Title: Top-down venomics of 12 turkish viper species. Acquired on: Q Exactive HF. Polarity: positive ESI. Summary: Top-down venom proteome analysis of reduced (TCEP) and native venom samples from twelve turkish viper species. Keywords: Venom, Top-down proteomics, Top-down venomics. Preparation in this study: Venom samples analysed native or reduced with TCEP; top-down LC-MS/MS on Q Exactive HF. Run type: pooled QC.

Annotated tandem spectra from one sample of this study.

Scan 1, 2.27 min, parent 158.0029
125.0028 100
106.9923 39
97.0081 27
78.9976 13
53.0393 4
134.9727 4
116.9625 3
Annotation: No annotation.

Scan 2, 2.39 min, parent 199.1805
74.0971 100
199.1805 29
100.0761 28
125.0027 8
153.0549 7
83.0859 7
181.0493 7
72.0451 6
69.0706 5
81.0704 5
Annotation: Likely formula C11H22N2O ([M+H]+, ion C11H23N2O+). Class: Organic carbonic acids and derivatives. (p = 0.95).
Annotated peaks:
  69.0706 = C5H9+
  72.0451 = C3H6NO+
  74.0971 = C4H12N+
  81.0704 = C6H9+
  83.0859 = C6H11+
  100.0761 = C5H10NO+
  199.1805 = C11H23N2O+ precursor
Possible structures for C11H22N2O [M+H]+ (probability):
  3-cyclohexyl-1,1-diethylurea, CCN(CC)C(=O)NC1CCCCC1: 0.45
  something else: 0.55

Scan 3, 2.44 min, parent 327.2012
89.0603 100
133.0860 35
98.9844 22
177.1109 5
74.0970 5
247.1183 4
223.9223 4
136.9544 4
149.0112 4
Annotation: heptaethylene glycol, OCCOCCOCCOCCOCCOCCOCCO; C14H30O8, [M+H]+. No standard was run. Class: Organooxygen compounds. (p = 0.96).
Annotated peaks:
  89.0603 = C4H9O2+ from *CCOCCO
  133.0860 = C6H13O3+ from *CCOCCOCCO
  247.1183 = C11H19O6+
Possible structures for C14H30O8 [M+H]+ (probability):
  heptaethylene glycol, OCCOCCOCCOCCOCCOCCOCCO: 0.96
  something else: 0.04

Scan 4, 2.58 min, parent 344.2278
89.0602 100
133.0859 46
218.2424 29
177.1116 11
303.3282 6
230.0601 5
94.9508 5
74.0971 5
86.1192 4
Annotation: heptaethylene glycol, OCCOCCOCCOCCOCCOCCOCCO; C14H30O8, [M+NH4]+. No standard was run. Class: Organooxygen compounds. (p = 0.91).
Annotated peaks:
  89.0602 = C4H9O2+ from *CCOCCO
  133.0859 = C6H13O3+ from *CCOCCOCCO
  177.1116 = C8H17O4+ from *CCOCCOCCOCCO
Possible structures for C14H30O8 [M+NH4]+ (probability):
  heptaethylene glycol, OCCOCCOCCOCCOCCOCCOCCO: 0.91
  something else: 0.09

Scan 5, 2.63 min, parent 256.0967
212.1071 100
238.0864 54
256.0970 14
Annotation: Likely formula C15H13NO3 ([M+H]+, ion C15H14NO3+). (p = 0.93).
Annotated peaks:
  212.1071 = C14H14NO+
  238.0864 = C15H12NO2+
  256.0970 = C15H14NO3+ precursor

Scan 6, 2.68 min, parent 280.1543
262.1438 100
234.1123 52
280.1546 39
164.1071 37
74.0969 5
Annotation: The ion is C15H22NO4+. (p = 1.00).
Annotated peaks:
  74.0969 = C4H12N+
  164.1071 = C10H14NO+
  234.1123 = C13H16NO3+
  262.1438 = C15H20NO3+
  280.1546 = C15H22NO4+ precursor

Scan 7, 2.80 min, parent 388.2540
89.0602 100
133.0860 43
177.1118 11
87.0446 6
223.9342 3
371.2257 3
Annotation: Octaethylene glycol, OCCOCCOCCOCCOCCOCCOCCOCCO; C16H34O9, [M+NH4]+. No standard was run. Class: Organooxygen compounds. (p = 0.91).
Annotated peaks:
  87.0446 = C4H7O2+
  89.0602 = C4H9O2+ from *CCOCCO
  133.0860 = C6H13O3+ from *CCOCCOCCO
  177.1118 = C8H17O4+ from *CCOCCOCCOCCO
Possible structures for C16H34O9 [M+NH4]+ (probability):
  Octaethylene glycol, OCCOCCOCCOCCOCCOCCOCCOCCO: 0.91
  something else: 0.09

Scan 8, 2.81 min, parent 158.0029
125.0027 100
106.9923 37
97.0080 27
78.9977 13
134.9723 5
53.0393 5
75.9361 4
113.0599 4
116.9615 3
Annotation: No annotation.

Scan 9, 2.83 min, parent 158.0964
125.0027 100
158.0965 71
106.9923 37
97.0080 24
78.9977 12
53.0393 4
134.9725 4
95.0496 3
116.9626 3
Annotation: No confident match or formula.

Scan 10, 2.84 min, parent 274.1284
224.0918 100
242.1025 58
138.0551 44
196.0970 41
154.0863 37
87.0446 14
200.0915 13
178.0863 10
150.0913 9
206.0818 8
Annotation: The ion is C12H20NO6+. Class: Carboxylic acids and derivatives. (p = 1.00).
Annotated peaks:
  87.0446 = C4H7O2+
  138.0551 = C7H8NO2+
  150.0913 = C9H12NO+
  154.0863 = C8H12NO2+
  178.0863 = C10H12NO2+
  196.0970 = C10H14NO3+
  200.0915 = C9H14NO4+
  206.0818 = C11H12NO3+
  224.0918 = C11H14NO4+
  242.1025 = C11H16NO5+

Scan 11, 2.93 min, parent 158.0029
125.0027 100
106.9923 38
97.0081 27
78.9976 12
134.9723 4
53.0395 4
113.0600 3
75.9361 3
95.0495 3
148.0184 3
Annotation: No annotation.

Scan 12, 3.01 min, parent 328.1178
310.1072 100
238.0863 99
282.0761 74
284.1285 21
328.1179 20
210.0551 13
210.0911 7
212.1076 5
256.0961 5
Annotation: Likely formula C18H17NO5 ([M+H]+, ion C18H18NO5+). (p = 0.98).
Annotated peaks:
  210.0551 = C13H8NO2+
  210.0911 = C14H12NO+
  212.1076 = C14H14NO+
  238.0863 = C15H12NO2+
  282.0761 = C16H12NO4+
  284.1285 = C17H18NO3+
  310.1072 = C18H16NO4+
  328.1179 = C18H18NO5+ precursor

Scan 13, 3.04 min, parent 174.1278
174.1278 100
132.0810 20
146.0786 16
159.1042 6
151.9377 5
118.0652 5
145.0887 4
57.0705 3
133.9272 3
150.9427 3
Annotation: Likely formula C12H15N ([M+H]+, ion C12H16N+). (p = 0.93).
Annotated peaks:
  57.0705 = C4H9+
  118.0652 = C8H8N+
  132.0810 = C9H10N+
  145.0887 = C10H11N+•
  159.1042 = C11H13N+•
  174.1278 = C12H16N+ precursor
Possible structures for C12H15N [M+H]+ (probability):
  2,2,4-Trimethyl-1,2-dihydroquinoline, CC1=CC(C)(C)Nc2ccccc21: 0.39
  CC1Cc2cccc3c2N1C(C)C3: 0.04
  something else: 0.57

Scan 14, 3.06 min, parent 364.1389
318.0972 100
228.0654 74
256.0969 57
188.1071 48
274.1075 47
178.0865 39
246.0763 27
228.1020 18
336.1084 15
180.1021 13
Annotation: The ion is C18H22NO7+. (p = 0.99).
Annotated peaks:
  178.0865 = C10H12NO2+
  180.1021 = C10H14NO2+
  188.1071 = C12H14NO+
  228.0654 = C13H10NO3+
  228.1020 = C14H14NO2+
  246.0763 = C13H12NO4+
  256.0969 = C15H14NO3+
  274.1075 = C15H16NO4+
  318.0972 = C16H16NO6+
  336.1084 = C16H18NO7+

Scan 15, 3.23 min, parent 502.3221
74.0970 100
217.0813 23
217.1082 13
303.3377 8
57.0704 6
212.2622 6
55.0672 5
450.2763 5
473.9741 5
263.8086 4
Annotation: The ion is C22H48NO11+. This ion alone may not settle the call. (p = 0.94).
Annotated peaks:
  57.0704 = C4H9+
  74.0970 = C4H12N+
  217.1082 = C10H17O5+

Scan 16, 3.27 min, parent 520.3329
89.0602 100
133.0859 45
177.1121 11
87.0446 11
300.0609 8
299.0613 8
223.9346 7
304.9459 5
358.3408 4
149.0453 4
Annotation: undecaethylene glycol, OCCOCCOCCOCCOCCOCCOCCOCCOCCOCCOCCO; C22H46O12, [M+NH4]+. No standard was run. Class: Organooxygen compounds. (p = 0.93).
Annotated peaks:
  87.0446 = C4H7O2+
  89.0602 = C4H9O2+ from *CCOCCO
  133.0859 = C6H13O3+ from *CCOCCOCCO
  149.0453 = C5H9O5+
  177.1121 = C8H17O4+ from *CCOCCOCCOCCO
Possible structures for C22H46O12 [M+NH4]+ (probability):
  undecaethylene glycol, OCCOCCOCCOCCOCCOCCOCCOCCOCCOCCOCCO: 0.93
  something else: 0.07

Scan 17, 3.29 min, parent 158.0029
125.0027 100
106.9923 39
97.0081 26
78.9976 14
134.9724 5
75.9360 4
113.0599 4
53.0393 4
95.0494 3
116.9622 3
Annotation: Not annotated.

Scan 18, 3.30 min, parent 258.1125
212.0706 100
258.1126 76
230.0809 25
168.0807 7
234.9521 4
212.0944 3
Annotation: Likely formula C15H15NO3 ([M+H]+, ion C15H16NO3+). (p = 0.98).
Annotated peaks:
  168.0807 = C12H10N+
  212.0706 = C13H10NO2+
  230.0809 = C13H12NO3+
  258.1126 = C15H16NO3+ precursor
Possible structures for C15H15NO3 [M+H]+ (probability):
  ethyl 6-methyl-4-oxo-2-phenyl-1H-pyridine-3-carboxylate, CCOC(=O)c1c(-c2ccccc2)[nH]c(C)cc1=O: 0.08
  CCOC(=O)c1c[nH]c(Cc2ccccc2)cc1=O (in silico): 0.03
  something else: 0.89

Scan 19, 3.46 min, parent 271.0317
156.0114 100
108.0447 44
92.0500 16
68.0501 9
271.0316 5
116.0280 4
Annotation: sulfamethizole, C9H10N4O2S2, [M+H]+, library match (level 2). SMILES c1(NS(=O)(=O)c2ccc(N)cc2)nnc(C)s1 Regioisomers cannot be ruled out by MS2. Belongs to Benzene and substituted derivatives.
Annotated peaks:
  68.0501 = C4H6N+
  92.0500 = C6H6N+ from *c1ccc(N)cc1
  108.0447 = C6H6NO+
  116.0280 = C3H6N3S+
  156.0114 = C6H6NO2S+ from *S(=O)(=O)c1ccc(N)cc1
  271.0316 = C9H11N4O2S2+ precursor

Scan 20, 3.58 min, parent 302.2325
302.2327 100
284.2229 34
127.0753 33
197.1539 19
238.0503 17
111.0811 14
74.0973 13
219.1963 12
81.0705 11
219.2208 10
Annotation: The ion is C16H32NO4+. (p = 0.98).
Annotated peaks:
  74.0973 = C4H12N+
  81.0705 = C6H9+
  111.0811 = C7H11O+
  127.0753 = C7H11O2+
  197.1539 = C12H21O2+
  219.1963 = C12H27O3+
  284.2229 = C16H30NO3+
  302.2327 = C16H32NO4+ precursor

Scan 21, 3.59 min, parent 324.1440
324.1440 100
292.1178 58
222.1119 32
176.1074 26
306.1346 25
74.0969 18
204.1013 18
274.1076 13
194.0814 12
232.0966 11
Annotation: Likely formula C16H21NO6 ([M+H]+, ion C16H22NO6+). (p = 0.71).
Annotated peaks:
  74.0969 = C4H12N+
  176.1074 = C11H14NO+
  194.0814 = C10H12NO3+
  222.1119 = C12H16NO3+
  232.0966 = C13H14NO3+
  274.1076 = C15H16NO4+
  292.1178 = C15H18NO5+
  306.1346 = C16H20NO5+
  324.1440 = C16H22NO6+ precursor

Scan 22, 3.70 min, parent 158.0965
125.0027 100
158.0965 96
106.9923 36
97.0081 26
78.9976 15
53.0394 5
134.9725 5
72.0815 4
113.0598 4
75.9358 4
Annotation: No annotation.

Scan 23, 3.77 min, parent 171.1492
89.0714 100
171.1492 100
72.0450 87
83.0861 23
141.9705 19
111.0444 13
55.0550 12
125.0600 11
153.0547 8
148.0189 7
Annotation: Likely formula C9H18N2O ([M+H]+, ion C9H19N2O+). (p = 0.90).
Annotated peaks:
  55.0550 = C4H7+
  72.0450 = C3H6NO+
  83.0861 = C6H11+
  89.0714 = C3H9N2O+
  171.1492 = C9H19N2O+ precursor
Possible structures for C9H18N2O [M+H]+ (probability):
  3-Cyclohexyl-1,1-dimethylurea, CN(C)C(=O)NC1CCCCC1: 0.49
  something else: 0.51

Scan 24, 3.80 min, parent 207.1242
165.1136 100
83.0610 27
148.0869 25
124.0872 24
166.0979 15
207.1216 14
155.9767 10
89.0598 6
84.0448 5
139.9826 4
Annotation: Likely formula C10H14N4O ([M+H]+, ion C10H15N4O+). (p = 0.80).
Annotated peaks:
  83.0610 = C4H7N2+
  84.0448 = C4H6NO+
  124.0872 = C6H10N3+
  148.0869 = C8H10N3+
  165.1136 = C8H13N4+
  166.0979 = C8H12N3O+

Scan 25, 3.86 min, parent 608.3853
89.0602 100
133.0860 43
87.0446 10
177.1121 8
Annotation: Formula C26H54O14, ion [M+NH4]+. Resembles HO-PEG13-OH (O(CCO)CCOCCOCCOCCOCCOCCOCCOCCOCCOCCOCCOCCO) but not peak for peak; possibly an isomer.
Annotated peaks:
  87.0446 = C4H7O2+
  89.0602 = C4H9O2+
  133.0860 = C6H13O3+
  177.1121 = C8H17O4+

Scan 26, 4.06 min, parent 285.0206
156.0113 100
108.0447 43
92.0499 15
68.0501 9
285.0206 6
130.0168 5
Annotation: [M+H]+, C10H9ClN4O2S, Nc1ccc(S(=O)(=O)Nc2ccc(Cl)nn2)cc1, Sulfachloropyridazine [level 2] Stereochemistry is not determined. (Benzenoids > Benzene and substituted derivatives).
Annotated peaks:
  68.0501 = C4H6N+
  92.0499 = C6H6N+ from *c1ccc(N)cc1
  108.0447 = C6H6NO+
  130.0168 = C4H5ClN3+ from *Nc1ccc(Cl)nn1
  156.0113 = C6H6NO2S+ from *S(=O)(=O)c1ccc(N)cc1
  285.0206 = C10H10ClN4O2S+ precursor

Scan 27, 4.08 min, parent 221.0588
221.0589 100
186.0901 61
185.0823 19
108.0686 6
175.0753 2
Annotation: Likely formula C10H9ClN4 ([M+H]+, ion C10H10ClN4+). (p = 0.98).
Annotated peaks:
  108.0686 = C6H8N2+•
  185.0823 = C10H9N4+
  186.0901 = C10H10N4+•
  221.0589 = C10H10ClN4+ precursor
Possible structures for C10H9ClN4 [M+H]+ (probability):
  4-N-(6-chloropyridazin-3-yl)benzene-1,4-diamine, Nc1ccc(Nc2ccc(Cl)nn2)cc1: 0.15
  4-N-(5-chloropyrimidin-2-yl)benzene-1,4-diamine, Nc1ccc(Nc2ncc(Cl)cn2)cc1: 0.04
  Nc1ccc(Nc2nccc(Cl)n2)cc1 (in silico): 0.03
  something else: 0.78

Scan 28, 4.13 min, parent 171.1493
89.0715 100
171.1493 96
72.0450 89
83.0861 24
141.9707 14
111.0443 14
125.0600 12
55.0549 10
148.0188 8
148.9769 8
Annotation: Likely formula C9H18N2O ([M+H]+, ion C9H19N2O+). (p = 0.91).
Annotated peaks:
  55.0549 = C4H7+
  72.0450 = C3H6NO+
  83.0861 = C6H11+
  89.0715 = C3H9N2O+
  171.1493 = C9H19N2O+ precursor
Possible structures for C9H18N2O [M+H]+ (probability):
  3-Cyclohexyl-1,1-dimethylurea, CN(C)C(=O)NC1CCCCC1: 0.49
  something else: 0.51

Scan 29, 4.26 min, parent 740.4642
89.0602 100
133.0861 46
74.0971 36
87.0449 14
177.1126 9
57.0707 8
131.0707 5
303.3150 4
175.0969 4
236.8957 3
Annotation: The ion is C32H70NO17+. Class: Organooxygen compounds. (p = 0.91).
Annotated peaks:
  57.0707 = C4H9+
  87.0449 = C4H7O2+
  89.0602 = C4H9O2+
  131.0707 = C6H11O3+
  133.0861 = C6H13O3+
  177.1126 = C8H17O4+

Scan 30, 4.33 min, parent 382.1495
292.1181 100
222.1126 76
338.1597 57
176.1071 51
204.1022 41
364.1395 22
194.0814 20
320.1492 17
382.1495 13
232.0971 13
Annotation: The ion is C18H24NO8+. (p = 0.92).
Annotated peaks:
  176.1071 = C11H14NO+
  194.0814 = C10H12NO3+
  204.1022 = C12H14NO2+
  222.1126 = C12H16NO3+
  232.0971 = C13H14NO3+
  292.1181 = C15H18NO5+
  320.1492 = C17H22NO5+
  338.1597 = C17H24NO6+
  364.1395 = C18H22NO7+
  382.1495 = C18H24NO8+ precursor
